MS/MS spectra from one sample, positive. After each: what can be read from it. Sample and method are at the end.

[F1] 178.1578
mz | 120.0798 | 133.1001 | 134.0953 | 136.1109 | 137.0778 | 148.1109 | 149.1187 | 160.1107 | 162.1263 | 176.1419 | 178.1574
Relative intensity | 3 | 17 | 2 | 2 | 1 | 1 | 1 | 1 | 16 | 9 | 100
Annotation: C12H20N+; most likely C12H19N as [M+H]+. No structure assigned. Class: Benzene and substituted derivatives. It comes off at 8.0 min.
Possible structures for C12H19N [M+H]+ (probability): 2,6-Diisopropylaniline, CC(C)c1cccc(C(C)C)c1N, p=0.31; none of these, p=0.69
Peak assignments: m/z 120.0798 C8H10N+; m/z 133.1001 C10H13+; m/z 134.0953 C9H12N+; m/z 136.1109 C9H14N+; m/z 148.1109 C10H14N+; m/z 162.1263 C11H16N+; m/z 178.1574 C12H20N+ (precursor)

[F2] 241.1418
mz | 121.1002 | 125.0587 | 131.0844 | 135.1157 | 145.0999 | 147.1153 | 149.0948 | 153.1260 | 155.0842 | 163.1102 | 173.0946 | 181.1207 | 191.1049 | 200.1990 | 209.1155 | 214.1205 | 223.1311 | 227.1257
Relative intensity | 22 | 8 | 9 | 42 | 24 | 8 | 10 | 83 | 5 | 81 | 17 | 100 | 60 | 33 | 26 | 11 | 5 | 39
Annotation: The ion is C13H21O4+. It comes off at 8.0 min.
Peak assignments: m/z 121.1002 C9H13+; m/z 125.0587 C7H9O2+; m/z 131.0844 C10H11+; m/z 135.1157 C10H15+; m/z 145.0999 C11H13+; m/z 147.1153 C11H15+; m/z 149.0948 C10H13O+; m/z 153.1260 C10H17O+; m/z 155.0842 C12H11+; m/z 163.1102 C11H15O+; m/z 173.0946 C12H13O+; m/z 181.1207 C11H17O2+; m/z 191.1049 C12H15O2+; m/z 209.1155 C12H17O3+; m/z 223.1311 C13H19O3+; m/z 227.1257 C12H19O4+

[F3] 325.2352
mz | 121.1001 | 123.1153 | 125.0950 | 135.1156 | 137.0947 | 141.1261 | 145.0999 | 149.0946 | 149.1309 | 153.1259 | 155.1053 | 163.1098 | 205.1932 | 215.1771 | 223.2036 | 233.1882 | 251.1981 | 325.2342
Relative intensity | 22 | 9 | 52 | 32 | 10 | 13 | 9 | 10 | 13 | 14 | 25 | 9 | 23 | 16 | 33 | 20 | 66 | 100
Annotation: Tentative composition C19H33O4+. It comes off at 8.1 min.
Peak assignments: m/z 121.1001 C9H13+; m/z 123.1153 C9H15+; m/z 125.0950 C8H13O+; m/z 135.1156 C10H15+; m/z 137.0947 C9H13O+; m/z 141.1261 C9H17O+; m/z 145.0999 C11H13+; m/z 149.0946 C10H13O+; m/z 149.1309 C11H17+; m/z 153.1259 C10H17O+; m/z 155.1053 C9H15O2+; m/z 163.1098 C11H15O+; m/z 205.1932 C15H25+; m/z 215.1771 C16H23+; m/z 223.2036 C15H27O+; m/z 233.1882 C16H25O+; m/z 251.1981 C16H27O2+; m/z 325.2342 C19H33O4+ (precursor)

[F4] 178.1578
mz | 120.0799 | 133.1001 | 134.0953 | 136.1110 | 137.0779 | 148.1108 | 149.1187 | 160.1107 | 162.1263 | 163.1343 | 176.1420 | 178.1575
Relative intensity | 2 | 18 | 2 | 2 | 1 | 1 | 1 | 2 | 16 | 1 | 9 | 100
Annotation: C12H20N+; most likely C12H19N as [M+H]+. No structure assigned. Class: Benzene and substituted derivatives. It comes off at 8.1 min.
Possible structures for C12H19N [M+H]+ (probability): 2,6-Diisopropylaniline, CC(C)c1cccc(C(C)C)c1N, p=0.31; none of these, p=0.69
Peak assignments: m/z 120.0799 C8H10N+; m/z 133.1001 C10H13+; m/z 134.0953 C9H12N+; m/z 136.1110 C9H14N+; m/z 148.1108 C10H14N+; m/z 162.1263 C11H16N+; m/z 178.1575 C12H20N+ (precursor)

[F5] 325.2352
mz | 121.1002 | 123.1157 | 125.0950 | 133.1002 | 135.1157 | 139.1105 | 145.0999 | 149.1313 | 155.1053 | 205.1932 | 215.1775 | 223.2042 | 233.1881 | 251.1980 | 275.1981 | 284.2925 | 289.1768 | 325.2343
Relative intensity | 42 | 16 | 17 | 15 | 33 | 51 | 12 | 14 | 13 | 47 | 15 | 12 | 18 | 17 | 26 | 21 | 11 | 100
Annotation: Tentative composition C19H33O4+. It comes off at 8.2 min.
Peak assignments: m/z 121.1002 C9H13+; m/z 123.1157 C9H15+; m/z 125.0950 C8H13O+; m/z 133.1002 C10H13+; m/z 135.1157 C10H15+; m/z 139.1105 C9H15O+; m/z 145.0999 C11H13+; m/z 149.1313 C11H17+; m/z 155.1053 C9H15O2+; m/z 205.1932 C15H25+; m/z 215.1775 C16H23+; m/z 223.2042 C15H27O+; m/z 233.1881 C16H25O+; m/z 251.1980 C16H27O2+; m/z 275.1981 C18H27O2+; m/z 325.2343 C19H33O4+ (precursor)

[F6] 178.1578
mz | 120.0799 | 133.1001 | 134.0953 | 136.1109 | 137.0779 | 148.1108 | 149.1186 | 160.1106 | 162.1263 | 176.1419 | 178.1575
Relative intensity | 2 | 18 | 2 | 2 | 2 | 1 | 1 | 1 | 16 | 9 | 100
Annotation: C12H20N+; most likely C12H19N as [M+H]+. No structure assigned. Class: Benzene and substituted derivatives. It comes off at 8.2 min.
Possible structures for C12H19N [M+H]+ (probability): 2,6-Diisopropylaniline, CC(C)c1cccc(C(C)C)c1N, p=0.31; none of these, p=0.69
Peak assignments: m/z 120.0799 C8H10N+; m/z 133.1001 C10H13+; m/z 134.0953 C9H12N+; m/z 136.1109 C9H14N+; m/z 148.1108 C10H14N+; m/z 162.1263 C11H16N+; m/z 178.1575 C12H20N+ (precursor)

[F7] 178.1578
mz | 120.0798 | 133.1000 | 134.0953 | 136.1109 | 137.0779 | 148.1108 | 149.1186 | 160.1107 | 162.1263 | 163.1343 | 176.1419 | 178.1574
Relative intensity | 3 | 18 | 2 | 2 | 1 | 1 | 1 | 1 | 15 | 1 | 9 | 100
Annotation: C12H20N+; most likely C12H19N as [M+H]+. No structure assigned. Class: Benzene and substituted derivatives. It comes off at 8.3 min.
Possible structures for C12H19N [M+H]+ (probability): 2,6-Diisopropylaniline, CC(C)c1cccc(C(C)C)c1N, p=0.31; none of these, p=0.69
Peak assignments: m/z 120.0798 C8H10N+; m/z 133.1000 C10H13+; m/z 134.0953 C9H12N+; m/z 136.1109 C9H14N+; m/z 148.1108 C10H14N+; m/z 162.1263 C11H16N+; m/z 178.1574 C12H20N+ (precursor)

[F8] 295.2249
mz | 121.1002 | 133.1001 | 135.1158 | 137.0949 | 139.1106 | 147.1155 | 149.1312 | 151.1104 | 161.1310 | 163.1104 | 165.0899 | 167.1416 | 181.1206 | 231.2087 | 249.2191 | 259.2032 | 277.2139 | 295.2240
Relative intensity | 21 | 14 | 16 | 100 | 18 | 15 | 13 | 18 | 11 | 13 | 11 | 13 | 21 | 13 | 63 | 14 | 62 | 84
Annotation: The ion is C18H31O3+. It comes off at 8.4 min.
Peak assignments: m/z 121.1002 C9H13+; m/z 133.1001 C10H13+; m/z 135.1158 C10H15+; m/z 137.0949 C9H13O+; m/z 139.1106 C9H15O+; m/z 147.1155 C11H15+; m/z 149.1312 C11H17+; m/z 151.1104 C10H15O+; m/z 161.1310 C12H17+; m/z 163.1104 C11H15O+; m/z 165.0899 C10H13O2+; m/z 167.1416 C11H19O+; m/z 181.1206 C11H17O2+; m/z 231.2087 C17H27+; m/z 249.2191 C17H29O+; m/z 259.2032 C18H27O+; m/z 277.2139 C18H29O2+; m/z 295.2240 C18H31O3+ (precursor)

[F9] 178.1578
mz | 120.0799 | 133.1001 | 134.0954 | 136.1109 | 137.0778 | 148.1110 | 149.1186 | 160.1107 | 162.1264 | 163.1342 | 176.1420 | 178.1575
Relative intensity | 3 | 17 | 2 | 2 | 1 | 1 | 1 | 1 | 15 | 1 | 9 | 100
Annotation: C12H20N+; most likely C12H19N as [M+H]+. No structure assigned. Class: Benzene and substituted derivatives. It comes off at 8.4 min.
Possible structures for C12H19N [M+H]+ (probability): 2,6-Diisopropylaniline, CC(C)c1cccc(C(C)C)c1N, p=0.31; none of these, p=0.69
Peak assignments: m/z 120.0799 C8H10N+; m/z 133.1001 C10H13+; m/z 134.0954 C9H12N+; m/z 136.1109 C9H14N+; m/z 148.1110 C10H14N+; m/z 162.1264 C11H16N+; m/z 178.1575 C12H20N+ (precursor)

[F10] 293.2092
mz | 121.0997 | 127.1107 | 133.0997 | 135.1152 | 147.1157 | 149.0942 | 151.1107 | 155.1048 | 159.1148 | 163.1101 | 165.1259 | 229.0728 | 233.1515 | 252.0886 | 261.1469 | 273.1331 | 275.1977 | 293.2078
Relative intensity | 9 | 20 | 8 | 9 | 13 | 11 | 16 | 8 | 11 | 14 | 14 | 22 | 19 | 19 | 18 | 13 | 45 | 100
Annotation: The ion is C18H29O3+. It comes off at 8.5 min.
Peak assignments: m/z 121.0997 C9H13+; m/z 127.1107 C8H15O+; m/z 133.0997 C10H13+; m/z 135.1152 C10H15+; m/z 147.1157 C11H15+; m/z 149.0942 C10H13O+; m/z 151.1107 C10H15O+; m/z 155.1048 C9H15O2+; m/z 159.1148 C12H15+; m/z 163.1101 C11H15O+; m/z 165.1259 C11H17O+; m/z 233.1515 C15H21O2+; m/z 275.1977 C18H27O2+; m/z 293.2078 C18H29O3+ (precursor)

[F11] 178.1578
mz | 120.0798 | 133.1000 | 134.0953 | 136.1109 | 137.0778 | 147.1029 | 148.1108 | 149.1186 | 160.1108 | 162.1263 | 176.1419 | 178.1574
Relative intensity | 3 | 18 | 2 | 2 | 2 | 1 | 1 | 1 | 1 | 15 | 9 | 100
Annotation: C12H20N+; most likely C12H19N as [M+H]+. No structure assigned. Class: Benzene and substituted derivatives. It comes off at 8.5 min.
Possible structures for C12H19N [M+H]+ (probability): 2,6-Diisopropylaniline, CC(C)c1cccc(C(C)C)c1N, p=0.31; none of these, p=0.69
Peak assignments: m/z 120.0798 C8H10N+; m/z 133.1000 C10H13+; m/z 134.0953 C9H12N+; m/z 136.1109 C9H14N+; m/z 148.1108 C10H14N+; m/z 162.1263 C11H16N+; m/z 178.1574 C12H20N+ (precursor)

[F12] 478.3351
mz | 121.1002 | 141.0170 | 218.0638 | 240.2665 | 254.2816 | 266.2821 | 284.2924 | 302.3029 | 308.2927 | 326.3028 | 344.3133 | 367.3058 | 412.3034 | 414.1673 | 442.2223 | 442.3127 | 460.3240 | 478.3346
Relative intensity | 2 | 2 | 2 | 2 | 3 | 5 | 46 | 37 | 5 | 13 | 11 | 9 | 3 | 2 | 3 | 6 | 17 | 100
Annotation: C24H48NO8+; most likely C24H47NO8 as [M+H]+. No structure assigned. It comes off at 8.6 min.
Peak assignments: m/z 121.1002 C9H13+; m/z 141.0170 C6H5O4+; m/z 218.0638 C8H12NO6+; m/z 240.2665 C16H34N+; m/z 254.2816 C17H36N+; m/z 266.2821 C18H36N+; m/z 284.2924 C18H38NO+; m/z 302.3029 C18H40NO2+; m/z 308.2927 C20H38NO+; m/z 326.3028 C20H40NO2+; m/z 344.3133 C20H42NO3+; m/z 412.3034 C23H42NO5+; m/z 442.3127 C24H44NO6+; m/z 460.3240 C24H46NO7+; m/z 478.3346 C24H48NO8+ (precursor)

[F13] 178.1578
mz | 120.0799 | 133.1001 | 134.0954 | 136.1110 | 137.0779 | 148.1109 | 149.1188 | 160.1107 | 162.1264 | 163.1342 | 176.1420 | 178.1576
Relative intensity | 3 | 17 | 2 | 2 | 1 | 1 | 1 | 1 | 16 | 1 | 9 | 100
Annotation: C12H20N+; most likely C12H19N as [M+H]+. No structure assigned. Class: Benzene and substituted derivatives. It comes off at 8.6 min.
Possible structures for C12H19N [M+H]+ (probability): 2,6-Diisopropylaniline, CC(C)c1cccc(C(C)C)c1N, p=0.31; none of these, p=0.69
Peak assignments: m/z 120.0799 C8H10N+; m/z 133.1001 C10H13+; m/z 134.0954 C9H12N+; m/z 136.1110 C9H14N+; m/z 148.1109 C10H14N+; m/z 162.1264 C11H16N+; m/z 178.1576 C12H20N+ (precursor)

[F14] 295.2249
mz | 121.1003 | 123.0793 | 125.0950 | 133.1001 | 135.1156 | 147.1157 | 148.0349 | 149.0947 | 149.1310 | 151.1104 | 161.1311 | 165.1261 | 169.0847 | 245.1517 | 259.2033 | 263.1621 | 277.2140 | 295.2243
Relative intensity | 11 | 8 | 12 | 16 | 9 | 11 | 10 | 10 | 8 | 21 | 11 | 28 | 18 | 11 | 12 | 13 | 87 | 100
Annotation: The ion is C18H31O3+. It comes off at 8.7 min.
Peak assignments: m/z 121.1003 C9H13+; m/z 123.0793 C8H11O+; m/z 125.0950 C8H13O+; m/z 133.1001 C10H13+; m/z 135.1156 C10H15+; m/z 147.1157 C11H15+; m/z 149.0947 C10H13O+; m/z 149.1310 C11H17+; m/z 151.1104 C10H15O+; m/z 161.1311 C12H17+; m/z 165.1261 C11H17O+; m/z 169.0847 C9H13O3+; m/z 259.2033 C18H27O+; m/z 277.2140 C18H29O2+; m/z 295.2243 C18H31O3+ (precursor)

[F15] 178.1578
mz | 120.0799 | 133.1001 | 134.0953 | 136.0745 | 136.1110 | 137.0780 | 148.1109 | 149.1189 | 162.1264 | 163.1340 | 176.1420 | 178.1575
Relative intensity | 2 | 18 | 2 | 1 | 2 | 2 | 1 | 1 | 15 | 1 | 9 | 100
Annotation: C12H20N+; most likely C12H19N as [M+H]+. No structure assigned. Class: Benzene and substituted derivatives. It comes off at 8.7 min.
Possible structures for C12H19N [M+H]+ (probability): 2,6-Diisopropylaniline, CC(C)c1cccc(C(C)C)c1N, p=0.31; none of these, p=0.69
Peak assignments: m/z 120.0799 C8H10N+; m/z 133.1001 C10H13+; m/z 134.0953 C9H12N+; m/z 136.1110 C9H14N+; m/z 148.1109 C10H14N+; m/z 162.1264 C11H16N+; m/z 178.1575 C12H20N+ (precursor)

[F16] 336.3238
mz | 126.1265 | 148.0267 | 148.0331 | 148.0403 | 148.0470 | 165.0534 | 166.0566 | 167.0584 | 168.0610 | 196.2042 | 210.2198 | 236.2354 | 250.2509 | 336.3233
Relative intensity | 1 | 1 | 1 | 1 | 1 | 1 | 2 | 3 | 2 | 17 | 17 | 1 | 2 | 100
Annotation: The ion is C22H42NO+. It comes off at 8.7 min.
Peak assignments: m/z 126.1265 C8H16N+; m/z 196.2042 C13H26N+; m/z 210.2198 C14H28N+; m/z 236.2354 C16H30N+; m/z 250.2509 C17H32N+; m/z 336.3233 C22H42NO+ (precursor)

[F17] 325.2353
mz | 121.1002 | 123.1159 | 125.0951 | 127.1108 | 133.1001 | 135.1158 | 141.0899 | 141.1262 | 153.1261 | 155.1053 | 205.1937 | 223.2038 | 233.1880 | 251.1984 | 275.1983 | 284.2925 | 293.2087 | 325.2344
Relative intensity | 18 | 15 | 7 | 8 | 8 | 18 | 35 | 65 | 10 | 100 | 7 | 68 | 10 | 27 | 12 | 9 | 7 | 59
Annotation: Tentative composition C19H33O4+. It comes off at 8.8 min.
Peak assignments: m/z 121.1002 C9H13+; m/z 123.1159 C9H15+; m/z 125.0951 C8H13O+; m/z 127.1108 C8H15O+; m/z 133.1001 C10H13+; m/z 135.1158 C10H15+; m/z 141.0899 C8H13O2+; m/z 141.1262 C9H17O+; m/z 153.1261 C10H17O+; m/z 155.1053 C9H15O2+; m/z 205.1937 C15H25+; m/z 223.2038 C15H27O+; m/z 233.1880 C16H25O+; m/z 251.1984 C16H27O2+; m/z 275.1983 C18H27O2+; m/z 293.2087 C18H29O3+; m/z 325.2344 C19H33O4+ (precursor)

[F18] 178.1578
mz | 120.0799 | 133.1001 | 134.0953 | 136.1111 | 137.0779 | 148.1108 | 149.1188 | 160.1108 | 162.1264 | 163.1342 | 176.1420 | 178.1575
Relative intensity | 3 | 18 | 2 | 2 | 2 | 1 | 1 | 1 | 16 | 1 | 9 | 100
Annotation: C12H20N+; most likely C12H19N as [M+H]+. No structure assigned. Class: Benzene and substituted derivatives. It comes off at 8.8 min.
Possible structures for C12H19N [M+H]+ (probability): 2,6-Diisopropylaniline, CC(C)c1cccc(C(C)C)c1N, p=0.31; none of these, p=0.69
Peak assignments: m/z 120.0799 C8H10N+; m/z 133.1001 C10H13+; m/z 134.0953 C9H12N+; m/z 136.1111 C9H14N+; m/z 148.1108 C10H14N+; m/z 162.1264 C11H16N+; m/z 178.1575 C12H20N+ (precursor)

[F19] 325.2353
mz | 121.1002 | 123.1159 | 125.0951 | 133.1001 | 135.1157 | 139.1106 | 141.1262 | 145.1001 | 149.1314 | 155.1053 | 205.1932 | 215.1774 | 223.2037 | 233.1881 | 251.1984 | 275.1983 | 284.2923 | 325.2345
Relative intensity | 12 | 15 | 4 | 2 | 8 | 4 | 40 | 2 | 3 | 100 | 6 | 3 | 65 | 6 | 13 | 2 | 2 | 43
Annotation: Tentative composition C19H33O4+. It comes off at 8.9 min.
Peak assignments: m/z 121.1002 C9H13+; m/z 123.1159 C9H15+; m/z 135.1157 C10H15+; m/z 139.1106 C9H15O+; m/z 141.1262 C9H17O+; m/z 155.1053 C9H15O2+; m/z 205.1932 C15H25+; m/z 223.2037 C15H27O+; m/z 233.1881 C16H25O+; m/z 251.1984 C16H27O2+; m/z 325.2345 C19H33O4+ (precursor)

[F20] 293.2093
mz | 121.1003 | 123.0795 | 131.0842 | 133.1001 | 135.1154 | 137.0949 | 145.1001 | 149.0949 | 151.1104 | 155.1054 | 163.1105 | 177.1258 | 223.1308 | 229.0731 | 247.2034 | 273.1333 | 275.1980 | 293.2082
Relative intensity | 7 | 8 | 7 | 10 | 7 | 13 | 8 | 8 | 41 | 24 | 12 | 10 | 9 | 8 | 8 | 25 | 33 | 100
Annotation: The ion is C18H29O3+. May be an in-source fragment. It comes off at 8.9 min.
Peak assignments: m/z 121.1003 C9H13+; m/z 123.0795 C8H11O+; m/z 131.0842 C10H11+; m/z 133.1001 C10H13+; m/z 135.1154 C10H15+; m/z 137.0949 C9H13O+; m/z 145.1001 C11H13+; m/z 149.0949 C10H13O+; m/z 151.1104 C10H15O+; m/z 155.1054 C9H15O2+; m/z 163.1105 C11H15O+; m/z 177.1258 C12H17O+; m/z 223.1308 C13H19O3+; m/z 247.2034 C17H27O+; m/z 275.1980 C18H27O2+; m/z 293.2082 C18H29O3+ (precursor)

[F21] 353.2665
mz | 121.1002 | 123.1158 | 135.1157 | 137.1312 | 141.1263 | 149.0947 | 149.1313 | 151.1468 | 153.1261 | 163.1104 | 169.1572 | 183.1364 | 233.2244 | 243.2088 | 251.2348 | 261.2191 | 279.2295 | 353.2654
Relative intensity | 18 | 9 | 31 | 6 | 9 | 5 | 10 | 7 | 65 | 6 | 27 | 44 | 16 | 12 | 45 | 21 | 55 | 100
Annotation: The ion is C21H37O4+. It comes off at 8.9 min.
Peak assignments: m/z 121.1002 C9H13+; m/z 123.1158 C9H15+; m/z 135.1157 C10H15+; m/z 137.1312 C10H17+; m/z 141.1263 C9H17O+; m/z 149.0947 C10H13O+; m/z 149.1313 C11H17+; m/z 151.1468 C11H19+; m/z 153.1261 C10H17O+; m/z 163.1104 C11H15O+; m/z 169.1572 C11H21O+; m/z 183.1364 C11H19O2+; m/z 233.2244 C17H29+; m/z 243.2088 C18H27+; m/z 251.2348 C17H31O+; m/z 261.2191 C18H29O+; m/z 279.2295 C18H31O2+; m/z 353.2654 C21H37O4+ (precursor)

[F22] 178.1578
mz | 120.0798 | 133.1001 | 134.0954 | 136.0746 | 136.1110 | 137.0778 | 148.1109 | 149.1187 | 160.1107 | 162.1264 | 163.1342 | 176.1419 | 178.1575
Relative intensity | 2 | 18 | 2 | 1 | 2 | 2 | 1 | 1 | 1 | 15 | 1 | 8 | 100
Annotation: C12H20N+; most likely C12H19N as [M+H]+. No structure assigned. Class: Benzene and substituted derivatives. It comes off at 8.9 min.
Possible structures for C12H19N [M+H]+ (probability): 2,6-Diisopropylaniline, CC(C)c1cccc(C(C)C)c1N, p=0.31; none of these, p=0.69
Peak assignments: m/z 120.0798 C8H10N+; m/z 133.1001 C10H13+; m/z 134.0954 C9H12N+; m/z 136.1110 C9H14N+; m/z 148.1109 C10H14N+; m/z 162.1264 C11H16N+; m/z 178.1575 C12H20N+ (precursor)

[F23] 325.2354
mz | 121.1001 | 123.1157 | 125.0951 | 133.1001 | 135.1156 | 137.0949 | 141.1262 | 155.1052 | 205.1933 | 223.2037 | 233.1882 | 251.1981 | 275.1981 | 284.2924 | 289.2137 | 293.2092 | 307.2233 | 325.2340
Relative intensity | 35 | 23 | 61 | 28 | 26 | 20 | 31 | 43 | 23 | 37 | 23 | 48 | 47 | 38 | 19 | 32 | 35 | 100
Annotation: Tentative composition C19H33O4+. It comes off at 9.0 min.
Peak assignments: m/z 121.1001 C9H13+; m/z 123.1157 C9H15+; m/z 125.0951 C8H13O+; m/z 133.1001 C10H13+; m/z 135.1156 C10H15+; m/z 137.0949 C9H13O+; m/z 141.1262 C9H17O+; m/z 155.1052 C9H15O2+; m/z 205.1933 C15H25+; m/z 223.2037 C15H27O+; m/z 233.1882 C16H25O+; m/z 251.1981 C16H27O2+; m/z 275.1981 C18H27O2+; m/z 289.2137 C19H29O2+; m/z 293.2092 C18H29O3+; m/z 307.2233 C19H31O3+; m/z 325.2340 C19H33O4+ (precursor)

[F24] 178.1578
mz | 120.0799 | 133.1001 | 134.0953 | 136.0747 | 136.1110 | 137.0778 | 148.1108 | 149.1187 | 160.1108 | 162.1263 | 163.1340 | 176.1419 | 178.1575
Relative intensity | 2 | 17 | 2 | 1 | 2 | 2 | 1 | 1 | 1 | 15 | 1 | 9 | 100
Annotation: C12H20N+; most likely C12H19N as [M+H]+. No structure assigned. Class: Benzene and substituted derivatives. It comes off at 9.0 min.
Possible structures for C12H19N [M+H]+ (probability): 2,6-Diisopropylaniline, CC(C)c1cccc(C(C)C)c1N, p=0.31; none of these, p=0.69
Peak assignments: m/z 120.0799 C8H10N+; m/z 133.1001 C10H13+; m/z 134.0953 C9H12N+; m/z 136.1110 C9H14N+; m/z 148.1108 C10H14N+; m/z 162.1263 C11H16N+; m/z 178.1575 C12H20N+ (precursor)

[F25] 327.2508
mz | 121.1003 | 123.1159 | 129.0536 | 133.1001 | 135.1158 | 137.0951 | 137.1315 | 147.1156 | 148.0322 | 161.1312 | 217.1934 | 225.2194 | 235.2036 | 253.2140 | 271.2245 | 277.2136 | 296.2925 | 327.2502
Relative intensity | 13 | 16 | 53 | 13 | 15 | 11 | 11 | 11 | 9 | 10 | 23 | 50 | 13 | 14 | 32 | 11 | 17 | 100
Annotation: C19H35O4+; most likely C19H34O4 as [M+H]+. No structure assigned. It comes off at 9.1 min.
Peak assignments: m/z 121.1003 C9H13+; m/z 123.1159 C9H15+; m/z 129.0536 C6H9O3+; m/z 133.1001 C10H13+; m/z 135.1158 C10H15+; m/z 137.0951 C9H13O+; m/z 137.1315 C10H17+; m/z 147.1156 C11H15+; m/z 161.1312 C12H17+; m/z 217.1934 C16H25+; m/z 225.2194 C15H29O+; m/z 235.2036 C16H27O+; m/z 253.2140 C16H29O2+; m/z 271.2245 C16H31O3+; m/z 277.2136 C18H29O2+; m/z 327.2502 C19H35O4+ (precursor)

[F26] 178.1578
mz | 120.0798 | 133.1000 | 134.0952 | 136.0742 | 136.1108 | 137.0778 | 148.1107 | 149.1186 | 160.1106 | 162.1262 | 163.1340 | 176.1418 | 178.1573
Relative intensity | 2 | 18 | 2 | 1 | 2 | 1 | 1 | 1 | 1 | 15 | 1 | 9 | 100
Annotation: C12H20N+; most likely C12H19N as [M+H]+. No structure assigned. Class: Benzene and substituted derivatives. It comes off at 9.1 min.
Possible structures for C12H19N [M+H]+ (probability): 2,6-Diisopropylaniline, CC(C)c1cccc(C(C)C)c1N, p=0.31; none of these, p=0.69
Peak assignments: m/z 120.0798 C8H10N+; m/z 133.1000 C10H13+; m/z 134.0952 C9H12N+; m/z 136.1108 C9H14N+; m/z 148.1107 C10H14N+; m/z 162.1262 C11H16N+; m/z 178.1573 C12H20N+ (precursor)

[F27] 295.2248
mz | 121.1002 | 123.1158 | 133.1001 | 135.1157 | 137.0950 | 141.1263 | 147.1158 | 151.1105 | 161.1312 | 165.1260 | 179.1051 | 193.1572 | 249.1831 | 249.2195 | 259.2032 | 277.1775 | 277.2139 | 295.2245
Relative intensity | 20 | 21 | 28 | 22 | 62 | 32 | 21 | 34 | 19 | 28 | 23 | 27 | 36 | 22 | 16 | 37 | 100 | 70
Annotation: The ion is C18H31O3+. It comes off at 9.2 min.
Peak assignments: m/z 121.1002 C9H13+; m/z 123.1158 C9H15+; m/z 133.1001 C10H13+; m/z 135.1157 C10H15+; m/z 137.0950 C9H13O+; m/z 141.1263 C9H17O+; m/z 147.1158 C11H15+; m/z 151.1105 C10H15O+; m/z 161.1312 C12H17+; m/z 165.1260 C11H17O+; m/z 179.1051 C11H15O2+; m/z 193.1572 C13H21O+; m/z 249.1831 C16H25O2+; m/z 249.2195 C17H29O+; m/z 259.2032 C18H27O+; m/z 277.2139 C18H29O2+; m/z 295.2245 C18H31O3+ (precursor)

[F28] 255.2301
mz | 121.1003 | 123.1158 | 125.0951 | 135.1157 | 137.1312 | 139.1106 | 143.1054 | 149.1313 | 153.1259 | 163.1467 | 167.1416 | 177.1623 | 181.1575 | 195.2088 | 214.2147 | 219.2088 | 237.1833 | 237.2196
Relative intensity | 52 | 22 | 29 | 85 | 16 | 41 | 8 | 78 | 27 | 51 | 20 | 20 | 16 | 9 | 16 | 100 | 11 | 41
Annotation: The ion is C16H31O2+. It comes off at 9.2 min.
Peak assignments: m/z 121.1003 C9H13+; m/z 123.1158 C9H15+; m/z 125.0951 C8H13O+; m/z 135.1157 C10H15+; m/z 137.1312 C10H17+; m/z 139.1106 C9H15O+; m/z 143.1054 C8H15O2+; m/z 153.1259 C10H17O+; m/z 167.1416 C11H19O+; m/z 177.1623 C13H21+; m/z 181.1575 C12H21O+; m/z 195.2088 C14H27+; m/z 219.2088 C16H27+; m/z 237.2196 C16H29O+

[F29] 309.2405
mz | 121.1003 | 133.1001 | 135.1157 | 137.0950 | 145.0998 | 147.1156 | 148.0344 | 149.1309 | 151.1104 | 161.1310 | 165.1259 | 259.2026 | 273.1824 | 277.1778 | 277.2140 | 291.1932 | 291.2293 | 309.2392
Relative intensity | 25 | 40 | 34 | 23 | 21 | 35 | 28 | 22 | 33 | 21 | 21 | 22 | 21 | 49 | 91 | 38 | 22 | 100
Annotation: The ion is C19H33O3+. Class: Fatty Acyls. It comes off at 9.2 min.
Peak assignments: m/z 121.1003 C9H13+; m/z 133.1001 C10H13+; m/z 135.1157 C10H15+; m/z 137.0950 C9H13O+; m/z 145.0998 C11H13+; m/z 147.1156 C11H15+; m/z 149.1309 C11H17+; m/z 151.1104 C10H15O+; m/z 161.1310 C12H17+; m/z 165.1259 C11H17O+; m/z 259.2026 C18H27O+; m/z 277.2140 C18H29O2+; m/z 291.2293 C19H31O2+; m/z 309.2392 C19H33O3+ (precursor)

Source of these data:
Listed for the study as a whole: Synechococcus, environmental samples
Acquired on: Orbitrap Fusion
Preparation in this study: Solid-phase extraction (PPL) of marine DOM; LC-MS/MS in positive mode on an Orbitrap Fusion.
Material: algal extract
Method: positive mode MS2, Orbitrap Fusion
Title: DOM Interlab-LCMS 2021 - lab20
Keywords: DOM, Inter-Lab study
